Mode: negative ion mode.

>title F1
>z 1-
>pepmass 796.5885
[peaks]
305.2491(100) "C20H33O2-"
283.2647(59) "C18H35O2-"
279.2329(20)
281.2491(14) "C18H33O2-"
78.9580(12)
168.0424(11)
309.2820(10) "C20H37O2-"
255.2343(8) "C16H31O2-"
307.2673(7)
349.2767(6) "C22H37O3-"
333.2800(5)
301.7084(5)
60.9408(4)
60.9377(4)
224.0703(4)
702.6541(3)
152.9954(2)
79.0678(2)
Call: Ion C45H83NO8P-, likely [M-H]- of C45H84NO8P; structure open. Class: Glycerophospholipids. It comes off at 11.0 min.
Structure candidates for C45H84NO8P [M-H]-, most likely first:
- CCCCCCCCC=CCC=CCC=CCCCC(=O)OC(COC(=O)CCCCCCCCCCCCCCCCC)COP(=O)(O)OCCN(C)C: 22%
- CCCCCCCCC=CCC=CCC=CCCCC(=O)OCC(COP(=O)(O)OCCN(C)C)OC(=O)CCCCCCCCCCCCCCCCC: 6%
- not listed: 72%

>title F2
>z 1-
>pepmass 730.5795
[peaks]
281.2491(100) "C18H33O2-"
255.2333(47) "C16H31O2-"
269.2493(28) "C17H33O2-"
78.9580(13)
168.0428(5)
140.0112(5)
301.7029(4)
730.5795(4) "C41H81NO7P- precursor"
60.9394(3)
702.0414(2)
267.2355(2)
196.0382(2)
60.9426(2)
130.9769(2)
492.3477(1)
253.2230(1)
64.0434(1)
97.8829(1)
Call: [M-H]- of PE O-36:1, C41H82NO7P. It comes off at 11.1 min.

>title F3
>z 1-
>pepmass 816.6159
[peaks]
281.2491(100) "C18H33O2-"
756.5899(7)
710.4100(6)
492.3485(5) "C25H51NO6P-"
60.9480(5)
78.9582(5)
255.2325(4)
279.2332(4)
60.9447(3)
309.2816(3)
732.1078(2)
93.9576(2)
169.1036(2)
Call: Ion C45H87NO9P-, likely [M+HCOO]- of C44H86NO7P; structure open. Class: Glycerophospholipids. It comes off at 11.2 min.

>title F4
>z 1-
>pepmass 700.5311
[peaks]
281.2490(100) "C18H33O2-"
255.2332(51) "C16H31O2-"
267.2334(28) "C17H31O2-"
253.2183(14) "C16H29O2-"
78.9578(10)
60.9402(6)
140.0115(6) "C2H7NO4P-"
436.2847(6) "C21H43NO6P-"
700.5213(4)
284.2683(4)
196.0382(3)
283.2652(3)
253.7716(3)
152.9955(2)
66.9385(2)
137.8862(2)
Call: Ion C39H75NO7P-, likely [M-H]- of C39H76NO7P; structure open. Class: Glycerophospholipids. It comes off at 11.2 min.

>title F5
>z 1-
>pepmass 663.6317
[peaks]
663.6309(100) "C43H83O4- precursor"
645.6200(26) "C43H81O3-"
601.6314(10) "C42H81O-"
60.9370(4)
58.0827(2)
53.0341(1)
Call: Best ion formula, uncertain: C43H83O4-. It comes off at 11.3 min.

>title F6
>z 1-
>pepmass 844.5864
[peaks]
337.3115(100) "C22H41O2-"
327.2338(47) "C22H31O2-"
283.2431(26)
78.9580(20)
140.0110(19)
60.9387(16)
281.2495(14) "C18H33O2-"
279.2346(12) "C18H31O2-"
295.2646(9) "C19H35O2-"
60.9356(7)
701.9261(7)
494.1669(7)
307.2653(6) "C20H35O2-"
297.2795(6)
298.7946(6)
68.0386(6)
340.1014(6)
Call: [M-H]- of PE 22:1_22:6, C49H84NO8P (rule-based lipid annotation). Double-bond positions are not determined. It comes off at 11.3 min.

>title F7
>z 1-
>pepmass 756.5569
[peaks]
279.2334(100) "C18H31O2-"
297.2800(34)
281.2494(22) "C18H33O2-"
295.2645(12)
78.9579(7)
307.2646(6) "C20H35O2-"
60.9414(6)
140.0112(5)
293.2484(5)
196.0381(4)
283.2652(3)
309.2809(3)
701.5811(3)
701.6962(3)
732.0568(2)
426.2087(2)
60.0387(2)
Call: phosphatidylethanolamine; PE 37:2; C42H80NO8P; [M-H]-. It comes off at 11.4 min.

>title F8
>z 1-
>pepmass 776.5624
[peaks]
329.2494(100) "C22H33O2-"
285.2589(31)
464.3163(22) "C23H47NO6P-"
78.9581(21)
140.0111(13) "C6H4O4-•"
196.0380(12) "C5H11NO5P-"
446.3031(7)
267.2697(7) "C18H35O-"
231.2121(6) "C17H27-"
60.9397(5)
59.0129(4)
152.9957(4) "C3H6O5P-"
60.9425(4)
309.1373(4)
646.8866(3)
Call: Ion C45H79NO7P-, likely [M-H]- of C45H80NO7P; structure open. It comes off at 11.5 min.

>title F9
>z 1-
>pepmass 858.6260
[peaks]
307.2650(100) "C20H35O2-"
215.2151(96)
279.2324(44)
283.2649(40) "C18H35O2-"
281.2506(30) "C18H33O2-"
309.2817(20) "C20H37O2-"
311.2973(19) "C20H39O2-"
78.9583(14)
215.1903(14)
168.0434(11) "C4H11NO4P-"
255.2343(9) "C16H31O2-"
578.3317(8)
519.1174(7)
147.1078(7)
Call: [M+HCOO]- of PC 38:2, C46H88NO8P. It comes off at 11.5 min.

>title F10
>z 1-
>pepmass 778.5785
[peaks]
331.2649(100) "C22H35O2-"
329.2500(13) "C22H33O2-"
78.9578(11)
255.2339(10) "C16H31O2-"
464.3150(8)
140.0111(7)
701.4900(6)
60.9414(5)
331.2196(5)
301.7050(5)
778.5756(5) "C45H81NO7P- precursor"
196.0382(5) "C5H11NO5P-"
446.3082(4)
287.2758(3)
267.2708(3)
337.7097(3)
58.9217(2)
83.0495(2)
Call: Ion C45H81NO7P-, likely [M-H]- of C45H82NO7P; structure open. It comes off at 11.7 min.

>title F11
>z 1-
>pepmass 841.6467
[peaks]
78.9580(100)
168.0427(84) "C8H8O4-•"
781.6248(58) "C45H86N2O6P-"
60.9430(9)
701.7241(7)
673.0899(5)
262.2026(4)
149.9136(3)
Call: Precursor ion composition C47H90N2O8P-; no structure assigned. It comes off at 11.7 min.

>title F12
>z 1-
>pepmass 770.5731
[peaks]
279.2334(100) "C18H31O2-"
307.2650(62) "C20H35O2-"
311.2961(40) "C20H39O2-"
283.2651(27) "C18H35O2-"
281.2498(17) "C18H33O2-"
78.9580(17)
140.0111(11)
309.2813(11) "C20H37O2-"
301.7091(7)
196.0379(7) "C5H11NO5P-"
60.9444(6)
168.0421(6)
703.9703(6)
480.3132(3)
122.0007(3)
762.9951(3)
172.7963(3)
Call: phosphatidylethanolamine; PE 38:2; C43H82NO8P; [M-H]-. It comes off at 11.7 min.

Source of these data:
Source: Danio rerio
Mass spectrometer: Thermo Q Exactive HF-X Orbitrap
Method: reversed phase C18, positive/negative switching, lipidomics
Genotype: wild type
Time: 4 weeks
Material: muscle
This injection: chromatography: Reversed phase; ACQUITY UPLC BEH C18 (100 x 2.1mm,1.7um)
Data set: Lipidomics of Tango2 Deficient and Wildtype Zebrafish Muscle Tissue
